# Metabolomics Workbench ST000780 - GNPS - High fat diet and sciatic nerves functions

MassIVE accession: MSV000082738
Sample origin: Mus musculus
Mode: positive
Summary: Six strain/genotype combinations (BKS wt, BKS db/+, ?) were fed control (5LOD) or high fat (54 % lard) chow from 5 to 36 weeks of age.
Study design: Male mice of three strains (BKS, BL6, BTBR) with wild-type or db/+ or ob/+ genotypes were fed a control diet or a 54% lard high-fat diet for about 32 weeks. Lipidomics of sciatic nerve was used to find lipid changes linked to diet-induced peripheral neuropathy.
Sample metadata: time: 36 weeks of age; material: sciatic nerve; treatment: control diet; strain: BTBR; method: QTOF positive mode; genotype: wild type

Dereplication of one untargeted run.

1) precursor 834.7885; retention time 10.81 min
535.5057 = 549;
537.5226 = 786 = C35H69O3+;
549.4861 = 107 = C35H65O4+;
561.5233 = 850 = C37H69O3+;
563.5383 = 916 = C37H71O3+;
575.5010 = 302;
577.5148 = 41;
589.5521 = 76;
817.7604 = 248;
834.7891 = 999 = C53H104NO5+ precursor
Annotation: Ion C53H104NO5+, likely [M+NH4]+ of C53H100O5; structure open. Class: Glycerolipids.

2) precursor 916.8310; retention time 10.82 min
265.2523 = 24;
589.5162 = 40;
601.5181 = 214 = C39H69O4+;
603.5323 = 645 = C39H71O4+;
615.5352 = 66 = C40H71O4+;
617.5476 = 999;
619.5641 = 222 = C40H75O4+;
631.5632 = 28;
899.8019 = 103;
916.8255 = 960 = C58H110NO6+ precursor
Annotation: Level 3: TG 55:3 | C58H106O6 | [M+NH4]+.

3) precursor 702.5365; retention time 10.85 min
266.2846 = 21;
311.2591 = 50 = C19H35O3+;
313.2722 = 80;
339.2899 = 683 = C21H39O3+;
364.2618 = 283 = C18H39NO4P+;
390.2768 = 53 = C20H41NO4P+;
392.2968 = 27;
684.5224 = 27;
702.5404 = 999 = C39H77NO7P+ precursor
Annotation: Ion C39H77NO7P+, likely [M+H]+ of C39H76NO7P; structure open. Class: Glycerophospholipids.

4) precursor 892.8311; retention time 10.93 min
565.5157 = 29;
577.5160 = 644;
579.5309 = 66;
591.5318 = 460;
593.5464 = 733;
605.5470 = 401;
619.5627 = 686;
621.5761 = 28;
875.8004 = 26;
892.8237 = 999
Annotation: triacylglycerol; TG 53:1; C56H106O6; [M+NH4]+.

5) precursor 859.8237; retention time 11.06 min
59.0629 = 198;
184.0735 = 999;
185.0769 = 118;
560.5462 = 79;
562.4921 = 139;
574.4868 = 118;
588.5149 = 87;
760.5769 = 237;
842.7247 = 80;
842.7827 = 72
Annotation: No annotation.

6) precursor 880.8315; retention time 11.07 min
551.5018 = 79 = C35H67O4+;
577.6719 = 21;
579.5306 = 999;
593.5489 = 49 = C38H73O4+;
607.5618 = 772;
877.9980 = 25;
880.8237 = 776
Annotation: triacylglycerol; TG 52:0; C55H106O6; [M+NH4]+.

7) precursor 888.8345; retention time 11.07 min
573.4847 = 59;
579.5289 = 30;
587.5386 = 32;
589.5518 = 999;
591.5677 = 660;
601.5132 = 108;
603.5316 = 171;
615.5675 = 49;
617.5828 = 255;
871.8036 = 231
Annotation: No annotation.

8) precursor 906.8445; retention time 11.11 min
549.4866 = 20;
577.5173 = 373 = C37H69O4+;
579.5320 = 50;
605.5472 = 910;
607.5629 = 675;
633.5790 = 413;
635.5951 = 25;
889.8152 = 24;
906.8411 = 999 = C57H112NO6+ precursor
Annotation: [M+NH4]+ of TG 54:1, C57H108O6 (rule-based lipid annotation). Sum composition; the individual chains are not resolved.

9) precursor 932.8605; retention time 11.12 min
575.5018 = 87 = C37H67O4+;
577.5171 = 104 = C37H69O4+;
603.5326 = 629 = C39H71O4+;
605.5481 = 311 = C39H73O4+;
631.5640 = 372 = C41H75O4+;
633.5778 = 930;
635.5969 = 90 = C41H79O4+;
659.5966 = 149 = C43H79O4+;
661.6111 = 70 = C43H81O4+;
932.8563 = 999 = C59H114NO6+ precursor
Annotation: Lipid: TG 56:2 (C59H110O6, [M+NH4]+).

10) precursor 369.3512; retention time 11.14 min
119.0853 = 31 = C9H11+;
133.1012 = 36 = C10H13+;
135.1165 = 60 = C10H15+;
147.1163 = 100 = C11H15+;
149.1319 = 34 = C11H17+;
161.1324 = 121 = C12H17+;
175.1471 = 41;
215.1796 = 38 = C16H23+;
243.2092 = 35;
369.3512 = 999 = C27H45+ precursor
Annotation: The ion is C27H45+. Class: Steroids and steroid derivatives.

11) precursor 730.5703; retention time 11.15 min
294.3160 = 30;
339.2891 = 817 = C21H39O3+;
392.2920 = 403 = C20H43NO4P+;
712.5642 = 32;
730.5715 = 999 = C41H81NO7P+ precursor
Annotation: The ion is C41H81NO7P+. Class: Glycerophospholipids.

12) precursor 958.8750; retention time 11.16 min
575.5012 = 39 = C37H67O4+;
601.5173 = 156 = C39H69O4+;
603.5320 = 172;
631.5640 = 103 = C41H75O4+;
659.5941 = 447;
661.6097 = 190;
685.6104 = 26 = C45H81O4+;
687.6237 = 45;
941.8462 = 56;
958.8734 = 999 = C61H116NO6+ precursor
Annotation: Level 3: TG 58:3 | C61H112O6 | [M+NH4]+.

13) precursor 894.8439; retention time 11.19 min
549.5583 = 32;
579.5331 = 265 = C37H71O4+;
593.5472 = 214;
607.5638 = 544 = C39H75O4+;
621.5800 = 84 = C40H77O4+;
635.5957 = 20;
649.6152 = 23 = C42H81O4+;
711.6245 = 45;
835.6171 = 90;
894.8431 = 999 = C56H112NO6+ precursor
Annotation: Level 3: TG 53:0 | C56H108O6 | [M+NH4]+.

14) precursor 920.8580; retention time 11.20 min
575.5739 = 38 = C39H75O2+;
577.5182 = 134 = C37H69O4+;
591.5336 = 32 = C38H71O4+;
605.5442 = 152;
619.5640 = 170 = C40H75O4+;
621.5801 = 247 = C40H77O4+;
633.5792 = 29 = C41H77O4+;
647.5959 = 182 = C42H79O4+;
649.6155 = 33 = C42H81O4+;
920.8583 = 999 = C58H114NO6+ precursor
Annotation: Level 3: TG 55:1 | C58H110O6 | [M+NH4]+.

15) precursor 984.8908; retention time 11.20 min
599.5039 = 58 = C39H67O4+;
601.5143 = 114;
603.5312 = 23;
629.5480 = 12 = C41H73O4+;
685.6090 = 157;
687.6260 = 193 = C45H83O4+;
689.6418 = 11 = C45H85O4+;
713.6522 = 11;
967.8714 = 61 = C63H115O6+;
984.8934 = 999 = C63H118NO6+ precursor
Annotation: Lipid: TG 60:4 (C63H114O6, [M+NH4]+). Only the total of carbons and double bonds is known.

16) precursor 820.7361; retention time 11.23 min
521.4554 = 200 = C33H61O4+;
521.5256 = 318;
523.4658 = 76;
547.4694 = 253;
547.5428 = 956 = C37H71O2+;
549.4844 = 551;
549.5572 = 999;
575.5004 = 238;
575.5738 = 224;
803.6973 = 59
Annotation: triacylglycerol; TG 48:2; C51H94O6; [M+NH4]+. Sum composition; the individual chains are not resolved.

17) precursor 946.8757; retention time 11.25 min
575.4987 = 70;
603.5335 = 153 = C39H71O4+;
617.5494 = 24 = C40H73O4+;
619.5630 = 30;
645.5786 = 29;
647.5954 = 349 = C42H79O4+;
649.6087 = 41;
673.6097 = 53;
675.6287 = 59 = C44H83O4+;
946.8748 = 999 = C60H116NO6+ precursor
Annotation: [M+NH4]+ of TG 57:2, C60H112O6 (rule-based lipid annotation).

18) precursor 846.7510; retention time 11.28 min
547.4715 = 103 = C35H63O4+;
547.5429 = 781 = C37H71O2+;
549.4863 = 104 = C35H65O4+;
549.5588 = 537 = C37H73O2+;
573.4890 = 370 = C37H65O4+;
573.5576 = 308;
575.5024 = 999 = C37H67O4+;
575.5726 = 609;
661.6111 = 102 = C43H81O4+;
829.7271 = 70 = C53H97O6+
Annotation: [M+NH4]+ of TG 50:3, C53H96O6 (rule-based lipid annotation).

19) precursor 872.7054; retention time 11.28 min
184.0731 = 119 = C5H15NO4P+;
573.4862 = 96;
573.5579 = 58;
575.5007 = 68;
575.5723 = 88;
599.5021 = 27;
601.5157 = 101;
687.6284 = 21 = C45H83O4+;
855.7409 = 27;
872.7126 = 999 = C50H99NO8P+ precursor
Annotation: Fragments are those of a phosphatidylcholine. Mass fits PC 42:1, C50H98NO8P, as [M+H]+. Only the total of carbons and double bonds is known.

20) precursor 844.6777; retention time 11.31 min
184.0729 = 126 = C5H15NO4P+;
545.4514 = 10;
547.4705 = 60 = C35H63O4+;
571.4714 = 7;
573.4853 = 128;
575.4989 = 7;
601.5081 = 6;
659.5917 = 31;
827.7035 = 17;
844.6782 = 999 = C48H95NO8P+ precursor
Annotation: Lipid: PC 40:1 (C48H94NO8P, [M+H]+).
